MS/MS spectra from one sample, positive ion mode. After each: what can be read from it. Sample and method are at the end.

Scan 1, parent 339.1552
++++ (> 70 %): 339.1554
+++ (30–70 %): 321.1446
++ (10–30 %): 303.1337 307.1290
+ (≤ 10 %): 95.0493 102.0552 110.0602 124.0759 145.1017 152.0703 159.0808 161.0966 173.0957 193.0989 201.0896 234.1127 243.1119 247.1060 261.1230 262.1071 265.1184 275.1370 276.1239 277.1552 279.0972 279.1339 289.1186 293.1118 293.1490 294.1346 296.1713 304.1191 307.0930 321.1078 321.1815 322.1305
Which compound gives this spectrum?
The ion is C16H23N2O6+. (p = 0.98). Observed at 191 s.
Annotated peaks: 95.0493 = C6H7O+; 102.0552 = C4H8NO2+; 110.0602 = C6H8NO+; 124.0759 = C7H10NO+; 145.1017 = C11H13+; 152.0703 = C8H10NO2+; 159.0808 = C11H11O+; 161.0966 = C11H13O+; 173.0957 = C12H13O+; 234.1127 = C13H16NO3+; 243.1119 = C14H15N2O2+; 261.1230 = C14H17N2O3+; 262.1071 = C14H16NO4+; 265.1184 = C13H17N2O4+; 276.1239 = C15H18NO4+; 277.1552 = C15H21N2O3+; 279.0972 = C13H15N2O5+; 279.1339 = C14H19N2O4+; 289.1186 = C15H17N2O4+; 293.1490 = C15H21N2O4+; 294.1346 = C15H20NO5+; 303.1337 = C16H19N2O4+; 304.1191 = C16H18NO5+; 307.1290 = C15H19N2O5+; 321.1446 = C16H21N2O5+; 339.1554 = C16H23N2O6+ (precursor)

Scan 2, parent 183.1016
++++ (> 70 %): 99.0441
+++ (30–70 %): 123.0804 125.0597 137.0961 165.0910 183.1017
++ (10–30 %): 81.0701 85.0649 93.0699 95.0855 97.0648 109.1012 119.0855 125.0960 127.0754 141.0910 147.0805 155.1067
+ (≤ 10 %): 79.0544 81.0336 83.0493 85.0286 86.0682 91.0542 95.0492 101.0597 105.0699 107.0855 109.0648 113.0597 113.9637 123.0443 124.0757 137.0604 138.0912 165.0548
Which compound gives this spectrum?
The ion is C10H15O3+. (p = 1.00). Observed at 197 s.
Annotated peaks: 79.0544 = C6H7+; 81.0701 = C6H9+; 83.0493 = C5H7O+; 85.0649 = C5H9O+; 93.0699 = C7H9+; 95.0492 = C6H7O+; 95.0855 = C7H11+; 97.0648 = C6H9O+; 99.0441 = C5H7O2+; 105.0699 = C8H9+; 109.0648 = C7H9O+; 109.1012 = C8H13+; 113.0597 = C6H9O2+; 119.0855 = C9H11+; 123.0804 = C8H11O+; 125.0597 = C7H9O2+; 125.0960 = C8H13O+; 127.0754 = C7H11O2+; 137.0961 = C9H13O+; 141.0910 = C8H13O2+; 147.0805 = C10H11O+; 155.1067 = C9H15O2+; 165.0910 = C10H13O2+; 183.1017 = C10H15O3+ (precursor)

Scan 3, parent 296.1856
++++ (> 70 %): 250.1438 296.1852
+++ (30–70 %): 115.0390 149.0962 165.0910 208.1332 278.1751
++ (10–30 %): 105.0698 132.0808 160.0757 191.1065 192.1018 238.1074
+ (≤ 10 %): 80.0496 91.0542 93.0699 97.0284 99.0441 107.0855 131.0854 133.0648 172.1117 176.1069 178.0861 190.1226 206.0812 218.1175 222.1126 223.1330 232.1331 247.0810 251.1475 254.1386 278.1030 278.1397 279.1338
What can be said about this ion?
The ion is C16H26NO4+. (p = 1.00). Observed at 198 s.
Annotated peaks: 80.0496 = C5H6N+; 91.0542 = C7H7+; 93.0699 = C7H9+; 97.0284 = C5H5O2+; 99.0441 = C5H7O2+; 105.0698 = C8H9+; 107.0855 = C8H11+; 115.0390 = C5H7O3+; 131.0854 = C10H11+; 132.0808 = C9H10N+; 133.0648 = C9H9O+; 149.0962 = C10H13O+; 160.0757 = C10H10NO+; 165.0910 = C10H13O2+; 176.1069 = C11H14NO+; 178.0861 = C10H12NO2+; 190.1226 = C12H16NO+; 191.1065 = C12H15O2+; 192.1018 = C11H14NO2+; 208.1332 = C12H18NO2+; 218.1175 = C13H16NO2+; 222.1126 = C12H16NO3+; 223.1330 = C13H19O3+; 232.1331 = C14H18NO2+; 238.1074 = C12H16NO4+; 250.1438 = C14H20NO3+; 254.1386 = C13H20NO4+; 278.1751 = C16H24NO3+; 296.1852 = C16H26NO4+ (precursor)

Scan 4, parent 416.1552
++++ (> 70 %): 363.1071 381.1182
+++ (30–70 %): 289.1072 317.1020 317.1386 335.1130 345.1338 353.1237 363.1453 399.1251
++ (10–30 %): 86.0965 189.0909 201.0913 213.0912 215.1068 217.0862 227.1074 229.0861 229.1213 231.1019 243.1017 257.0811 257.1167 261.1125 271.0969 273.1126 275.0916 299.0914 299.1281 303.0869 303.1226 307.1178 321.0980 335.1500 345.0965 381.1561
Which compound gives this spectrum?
C18H26NO10+; most likely C18H22O10 as [M+NH4]+. No structure assigned. (p = 0.98). Observed at 200 s.
Annotated peaks: 189.0909 = C12H13O2+; 201.0913 = C13H13O2+; 213.0912 = C14H13O2+; 215.1068 = C14H15O2+; 217.0862 = C13H13O3+; 227.1074 = C15H15O2+; 231.1019 = C14H15O3+; 243.1017 = C15H15O3+; 257.0811 = C15H13O4+; 257.1167 = C16H17O3+; 261.1125 = C15H17O4+; 271.0969 = C16H15O4+; 273.1126 = C16H17O4+; 275.0916 = C15H15O5+; 289.1072 = C16H17O5+; 299.0914 = C17H15O5+; 303.0869 = C16H15O6+; 303.1226 = C17H19O5+; 307.1178 = C16H19O6+; 317.1020 = C17H17O6+; 321.0980 = C16H17O7+; 335.1130 = C17H19O7+; 345.0965 = C18H17O7+; 353.1237 = C17H21O8+; 363.1071 = C18H19O8+; 381.1182 = C18H21O9+

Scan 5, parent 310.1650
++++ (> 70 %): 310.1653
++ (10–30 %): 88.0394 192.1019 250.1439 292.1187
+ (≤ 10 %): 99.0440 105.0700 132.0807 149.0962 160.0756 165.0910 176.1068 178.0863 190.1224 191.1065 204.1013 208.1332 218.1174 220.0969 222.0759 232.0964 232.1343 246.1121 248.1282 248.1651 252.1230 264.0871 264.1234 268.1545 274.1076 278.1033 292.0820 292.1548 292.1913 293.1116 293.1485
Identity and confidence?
The ion is C16H24NO5+. (p = 1.00). Observed at 201 s.
Annotated peaks: 88.0394 = C3H6NO2+; 99.0440 = C5H7O2+; 105.0700 = C8H9+; 132.0807 = C9H10N+; 149.0962 = C10H13O+; 160.0756 = C10H10NO+; 165.0910 = C10H13O2+; 176.1068 = C11H14NO+; 178.0863 = C10H12NO2+; 190.1224 = C12H16NO+; 191.1065 = C12H15O2+; 192.1019 = C11H14NO2+; 204.1013 = C12H14NO2+; 208.1332 = C12H18NO2+; 218.1174 = C13H16NO2+; 220.0969 = C12H14NO3+; 222.0759 = C11H12NO4+; 232.0964 = C13H14NO3+; 232.1343 = C14H18NO2+; 246.1121 = C14H16NO3+; 248.1282 = C14H18NO3+; 248.1651 = C15H22NO2+; 250.1439 = C14H20NO3+; 252.1230 = C13H18NO4+; 264.1234 = C14H18NO4+; 268.1545 = C14H22NO4+; 292.1548 = C16H22NO4+; 310.1653 = C16H24NO5+ (precursor)

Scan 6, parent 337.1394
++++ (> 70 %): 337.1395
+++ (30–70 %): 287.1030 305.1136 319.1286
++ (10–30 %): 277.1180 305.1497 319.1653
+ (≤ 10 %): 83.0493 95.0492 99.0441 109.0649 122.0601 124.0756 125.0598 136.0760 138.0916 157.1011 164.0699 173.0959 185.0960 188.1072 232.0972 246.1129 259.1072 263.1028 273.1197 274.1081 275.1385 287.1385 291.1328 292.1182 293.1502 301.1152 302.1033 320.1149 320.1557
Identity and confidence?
The ion is C16H21N2O6+. (p = 0.95). Observed at 201 s.
Annotated peaks: 83.0493 = C5H7O+; 95.0492 = C6H7O+; 99.0441 = C5H7O2+; 109.0649 = C7H9O+; 122.0601 = C7H8NO+; 124.0756 = C7H10NO+; 125.0598 = C7H9O2+; 136.0760 = C8H10NO+; 138.0916 = C8H12NO+; 157.1011 = C12H13+; 164.0699 = C9H10NO2+; 173.0959 = C12H13O+; 185.0960 = C13H13O+; 188.1072 = C12H14NO+; 232.0972 = C13H14NO3+; 246.1129 = C14H16NO3+; 259.1072 = C14H15N2O3+; 263.1028 = C13H15N2O4+; 274.1081 = C15H16NO4+; 275.1385 = C15H19N2O3+; 277.1180 = C14H17N2O4+; 287.1030 = C15H15N2O4+; 292.1182 = C15H18NO5+; 293.1502 = C15H21N2O4+; 302.1033 = C16H16NO5+; 305.1136 = C15H17N2O5+; 319.1286 = C16H19N2O5+; 337.1395 = C16H21N2O6+ (precursor)

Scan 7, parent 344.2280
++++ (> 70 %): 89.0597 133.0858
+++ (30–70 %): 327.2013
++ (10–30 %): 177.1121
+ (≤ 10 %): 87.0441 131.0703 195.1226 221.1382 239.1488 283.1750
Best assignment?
[M+NH4]+ of C14H30O8: heptaethylene glycol, OCCOCCOCCOCCOCCOCCOCCO. (p = 0.96). Observed at 202 s.
Annotated peaks: 89.0597 = C4H9O2+; 133.0858 = C6H13O3+; 177.1121 = C8H17O4+; 327.2013 = C14H31O8+
Chance of each structure for C14H30O8 [M+NH4]+: heptaethylene glycol, OCCOCCOCCOCCOCCOCCOCCO, p=0.96; none of these, p=0.04

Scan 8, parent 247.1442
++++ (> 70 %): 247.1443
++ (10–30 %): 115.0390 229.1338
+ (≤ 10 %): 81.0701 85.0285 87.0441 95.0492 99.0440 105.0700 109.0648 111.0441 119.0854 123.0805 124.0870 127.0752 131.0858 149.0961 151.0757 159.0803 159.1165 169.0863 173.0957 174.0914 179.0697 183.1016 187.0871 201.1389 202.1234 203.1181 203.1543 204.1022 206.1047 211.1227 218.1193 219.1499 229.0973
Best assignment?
The ion is C14H19N2O2+. (p = 0.98). Observed at 202 s.
Annotated peaks: 87.0441 = C4H7O2+; 95.0492 = C6H7O+; 99.0440 = C5H7O2+; 105.0700 = C8H9+; 109.0648 = C7H9O+; 123.0805 = C8H11O+; 149.0961 = C10H13O+; 151.0757 = C9H11O2+; 159.1165 = C12H15+; 173.0957 = C12H13O+; 174.0914 = C11H12NO+; 187.0871 = C11H11N2O+; 201.1389 = C13H17N2+; 202.1234 = C13H16NO+; 203.1181 = C12H15N2O+; 203.1543 = C13H19N2+; 204.1022 = C12H14NO2+; 211.1227 = C14H15N2+; 219.1499 = C13H19N2O+; 229.1338 = C14H17N2O+; 247.1443 = C14H19N2O2+ (precursor)

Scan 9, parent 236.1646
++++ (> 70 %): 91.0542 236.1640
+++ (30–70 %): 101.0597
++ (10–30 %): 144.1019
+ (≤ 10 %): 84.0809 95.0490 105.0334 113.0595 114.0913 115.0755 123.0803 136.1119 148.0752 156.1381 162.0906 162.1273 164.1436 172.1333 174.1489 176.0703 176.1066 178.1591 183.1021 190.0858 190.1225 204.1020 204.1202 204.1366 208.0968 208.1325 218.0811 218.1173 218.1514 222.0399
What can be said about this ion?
The ion is C14H22NO2+. (p = 0.99). Observed at 203 s.
Annotated peaks: 91.0542 = C7H7+; 101.0597 = C5H9O2+; 144.1019 = C7H14NO2+; 176.1066 = C11H14NO+; 190.1225 = C12H16NO+; 236.1640 = C14H22NO2+ (precursor)
Chance of each structure: benzyl-(4-methoxy-4-oxobutyl)-dimethylazanium, COC(=O)CCC[N+](C)(C)Cc1ccccc1 as [M]+, p=0.24; 5-(1-phenylpropan-2-ylamino)pentanoic acid, CC(Cc1ccccc1)NCCCCC(=O)O as [M+H]+, p=0.05; none of these, p=0.71

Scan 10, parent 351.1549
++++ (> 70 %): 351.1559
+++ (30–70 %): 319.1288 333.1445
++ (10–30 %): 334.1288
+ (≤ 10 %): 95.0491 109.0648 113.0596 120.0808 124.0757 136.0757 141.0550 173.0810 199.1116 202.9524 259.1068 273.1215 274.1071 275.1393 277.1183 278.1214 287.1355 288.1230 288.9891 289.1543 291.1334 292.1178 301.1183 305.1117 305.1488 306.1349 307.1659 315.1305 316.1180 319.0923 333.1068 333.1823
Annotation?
The ion is C17H23N2O6+. (p = 0.97). Observed at 203 s.
Annotated peaks: 95.0491 = C6H7O+; 109.0648 = C7H9O+; 113.0596 = C6H9O2+; 120.0808 = C8H10N+; 124.0757 = C7H10NO+; 136.0757 = C8H10NO+; 141.0550 = C7H9O3+; 173.0810 = C8H13O4+; 199.1116 = C14H15O+; 273.1215 = C12H19NO6+•; 274.1071 = C15H16NO4+; 275.1393 = C15H19N2O3+; 277.1183 = C14H17N2O4+; 288.1230 = C16H18NO4+; 289.1543 = C16H21N2O3+; 291.1334 = C15H19N2O4+; 292.1178 = C15H18NO5+; 301.1183 = C16H17N2O4+; 305.1488 = C16H21N2O4+; 307.1659 = C16H23N2O4+; 316.1180 = C17H18NO5+; 319.1288 = C16H19N2O5+; 333.1445 = C17H21N2O5+; 334.1288 = C17H20NO6+; 351.1559 = C17H23N2O6+ (precursor)

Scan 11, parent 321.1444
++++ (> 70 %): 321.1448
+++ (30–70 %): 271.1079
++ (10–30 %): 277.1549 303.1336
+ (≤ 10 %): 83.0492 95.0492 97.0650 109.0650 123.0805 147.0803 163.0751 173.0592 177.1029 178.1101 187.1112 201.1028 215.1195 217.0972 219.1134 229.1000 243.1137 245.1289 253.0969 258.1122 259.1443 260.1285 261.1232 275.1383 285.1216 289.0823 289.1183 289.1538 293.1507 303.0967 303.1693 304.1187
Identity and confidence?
The ion is C16H21N2O5+. (p = 1.00). Observed at 203 s.
Annotated peaks: 178.1101 = C10H14N2O+•; 201.1028 = C12H13N2O+; 219.1134 = C12H15N2O2+; 243.1137 = C14H15N2O2+; 245.1289 = C14H17N2O2+; 253.0969 = C15H13N2O2+; 261.1232 = C14H17N2O3+; 271.1079 = C15H15N2O3+; 275.1383 = C15H19N2O3+; 277.1549 = C15H21N2O3+; 289.1183 = C15H17N2O4+; 303.1336 = C16H19N2O4+; 304.1187 = C16H18NO5+; 321.1448 = C16H21N2O5+ (precursor)

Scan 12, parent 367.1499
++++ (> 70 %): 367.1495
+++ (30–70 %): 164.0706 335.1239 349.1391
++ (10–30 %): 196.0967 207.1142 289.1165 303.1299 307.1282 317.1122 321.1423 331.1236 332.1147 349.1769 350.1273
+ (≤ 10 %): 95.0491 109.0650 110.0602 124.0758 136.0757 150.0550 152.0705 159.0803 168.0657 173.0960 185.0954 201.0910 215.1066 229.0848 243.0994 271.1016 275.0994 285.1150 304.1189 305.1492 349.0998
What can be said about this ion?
The ion is C17H23N2O7+. (p = 0.97). Observed at 204 s.
Annotated peaks: 95.0491 = C6H7O+; 109.0650 = C7H9O+; 110.0602 = C6H8NO+; 124.0758 = C7H10NO+; 136.0757 = C8H10NO+; 150.0550 = C8H8NO2+; 152.0705 = C8H10NO2+; 159.0803 = C11H11O+; 164.0706 = C9H10NO2+; 168.0657 = C8H10NO3+; 173.0960 = C12H13O+; 185.0954 = C13H13O+; 196.0967 = C10H14NO3+; 201.0910 = C13H13O2+; 215.1066 = C14H15O2+; 275.0994 = C11H17NO7+•; 289.1165 = C12H19NO7+•; 304.1189 = C16H18NO5+; 305.1492 = C16H21N2O4+; 307.1282 = C15H19N2O5+; 335.1239 = C16H19N2O6+; 349.1391 = C17H21N2O6+; 367.1495 = C17H23N2O7+ (precursor)

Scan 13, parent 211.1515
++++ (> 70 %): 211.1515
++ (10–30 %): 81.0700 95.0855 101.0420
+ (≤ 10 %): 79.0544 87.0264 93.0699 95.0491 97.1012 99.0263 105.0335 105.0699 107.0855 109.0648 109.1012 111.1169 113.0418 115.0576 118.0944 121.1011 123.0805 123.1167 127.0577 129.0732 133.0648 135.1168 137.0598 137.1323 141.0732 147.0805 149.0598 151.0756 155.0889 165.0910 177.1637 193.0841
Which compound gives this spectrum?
The ion is C13H23S+. (p = 0.99). Observed at 205 s.
Annotated peaks: 79.0544 = C6H7+; 81.0700 = C6H9+; 87.0264 = C4H7S+; 93.0699 = C7H9+; 95.0855 = C7H11+; 97.1012 = C7H13+; 99.0263 = C5H7S+; 101.0420 = C5H9S+; 105.0699 = C8H9+; 107.0855 = C8H11+; 109.1012 = C8H13+; 111.1169 = C8H15+; 113.0418 = C6H9S+; 115.0576 = C6H11S+; 121.1011 = C9H13+; 123.1167 = C9H15+; 127.0577 = C7H11S+; 129.0732 = C7H13S+; 135.1168 = C10H15+; 137.1323 = C10H17+; 141.0732 = C8H13S+; 155.0889 = C9H15S+; 177.1637 = C13H21+; 211.1515 = C13H23S+ (precursor)

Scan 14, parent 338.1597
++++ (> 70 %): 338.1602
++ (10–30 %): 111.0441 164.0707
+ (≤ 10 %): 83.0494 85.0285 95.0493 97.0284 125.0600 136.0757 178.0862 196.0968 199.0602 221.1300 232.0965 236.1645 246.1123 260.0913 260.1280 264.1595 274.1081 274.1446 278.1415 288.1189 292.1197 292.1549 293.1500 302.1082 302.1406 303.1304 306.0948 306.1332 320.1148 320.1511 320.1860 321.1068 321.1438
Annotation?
Best ion formula, uncertain: C17H24NO6+. Another ion of the same compound would help confirm this. (p = 0.77). Observed at 206 s.
Annotated peaks: 83.0494 = C5H7O+; 85.0285 = C4H5O2+; 95.0493 = C6H7O+; 97.0284 = C5H5O2+; 111.0441 = C6H7O2+; 125.0600 = C7H9O2+; 136.0757 = C8H10NO+; 164.0707 = C9H10NO2+; 178.0862 = C10H12NO2+; 196.0968 = C10H14NO3+; 199.0602 = C9H11O5+; 232.0965 = C13H14NO3+; 236.1645 = C14H22NO2+; 246.1123 = C14H16NO3+; 260.0913 = C14H14NO4+; 260.1280 = C15H18NO3+; 264.1595 = C15H22NO3+; 274.1081 = C15H16NO4+; 274.1446 = C16H20NO3+; 292.1549 = C16H22NO4+; 306.1332 = C16H20NO5+; 338.1602 = C17H24NO6+ (precursor)

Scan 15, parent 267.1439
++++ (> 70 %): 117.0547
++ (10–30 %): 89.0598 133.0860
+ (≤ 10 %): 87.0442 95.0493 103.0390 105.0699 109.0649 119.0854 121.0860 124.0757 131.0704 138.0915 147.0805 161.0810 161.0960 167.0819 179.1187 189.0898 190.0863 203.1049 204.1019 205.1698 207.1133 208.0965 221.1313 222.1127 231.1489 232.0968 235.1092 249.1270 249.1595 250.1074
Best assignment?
C11H23O7+; most likely C11H22O7 as [M+H]+. No structure assigned. Class: Carboxylic acids and derivatives. (p = 1.00). Observed at 207 s.
Annotated peaks: 89.0598 = C4H9O2+; 117.0547 = C5H9O3+; 133.0860 = C6H13O3+
Chance of each structure for C11H22O7 [M+H]+: COC(=O)COCCOCCOCCOCCO, p=0.22; none of these, p=0.78

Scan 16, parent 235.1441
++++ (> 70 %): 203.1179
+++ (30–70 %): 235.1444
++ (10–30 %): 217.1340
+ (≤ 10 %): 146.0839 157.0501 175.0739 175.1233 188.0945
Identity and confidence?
C13H19N2O2+; most likely C13H18N2O2 as [M+H]+. No structure assigned. (p = 0.74). Observed at 213 s.
Annotated peaks: 175.1233 = C11H15N2+; 203.1179 = C12H15N2O+; 217.1340 = C13H17N2O+; 235.1444 = C13H19N2O2+ (precursor)

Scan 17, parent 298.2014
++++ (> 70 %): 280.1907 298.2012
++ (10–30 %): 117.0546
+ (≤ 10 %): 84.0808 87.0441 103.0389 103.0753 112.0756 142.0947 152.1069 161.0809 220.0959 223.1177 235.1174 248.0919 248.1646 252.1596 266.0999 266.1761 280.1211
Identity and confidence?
C16H28NO4+; most likely C16H27NO4 as [M+H]+. No structure assigned. (p = 0.74). Observed at 216 s.
Annotated peaks: 103.0389 = C4H7O3+; 103.0753 = C5H11O2+; 112.0756 = C6H10NO+; 117.0546 = C5H9O3+; 152.1069 = C9H14NO+; 248.1646 = C15H22NO2+; 280.1907 = C16H26NO3+; 298.2012 = C16H28NO4+ (precursor)
Chance of each structure for C16H27NO4 [M+H]+: Valperinol, COC1OC2OC3(CN4CCCCC4)C(O)CC(C2C)C13, p=0.28; none of these, p=0.72

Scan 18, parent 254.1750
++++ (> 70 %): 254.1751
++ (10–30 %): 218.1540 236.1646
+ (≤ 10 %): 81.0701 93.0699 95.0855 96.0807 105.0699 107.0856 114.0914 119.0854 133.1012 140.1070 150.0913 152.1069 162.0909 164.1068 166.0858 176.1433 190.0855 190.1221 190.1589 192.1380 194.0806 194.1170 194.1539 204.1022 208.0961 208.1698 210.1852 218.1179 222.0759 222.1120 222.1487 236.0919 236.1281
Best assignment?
C14H24NO3+; most likely C14H23NO3 as [M+H]+. No structure assigned. (p = 0.84). Observed at 216 s.
Annotated peaks: 81.0701 = C6H9+; 93.0699 = C7H9+; 95.0855 = C7H11+; 96.0807 = C6H10N+; 105.0699 = C8H9+; 107.0856 = C8H11+; 114.0914 = C6H12NO+; 119.0854 = C9H11+; 133.1012 = C10H13+; 140.1070 = C8H14NO+; 150.0913 = C9H12NO+; 152.1069 = C9H14NO+; 164.1068 = C10H14NO+; 166.0858 = C9H12NO2+; 176.1433 = C12H18N+; 190.1221 = C12H16NO+; 190.1589 = C13H20N+; 192.1380 = C12H18NO+; 194.1170 = C11H16NO2+; 194.1539 = C12H20NO+; 208.1698 = C13H22NO+; 210.1852 = C13H24NO+; 218.1540 = C14H20NO+; 222.1487 = C13H20NO2+; 236.1646 = C14H22NO2+; 254.1751 = C14H24NO3+ (precursor)

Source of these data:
Instrument: Q Exactive
Study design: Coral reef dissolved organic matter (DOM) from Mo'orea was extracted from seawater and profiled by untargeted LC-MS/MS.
Method: Q Exactive LC-MS/MS, PPL extract
Run type: standard
Data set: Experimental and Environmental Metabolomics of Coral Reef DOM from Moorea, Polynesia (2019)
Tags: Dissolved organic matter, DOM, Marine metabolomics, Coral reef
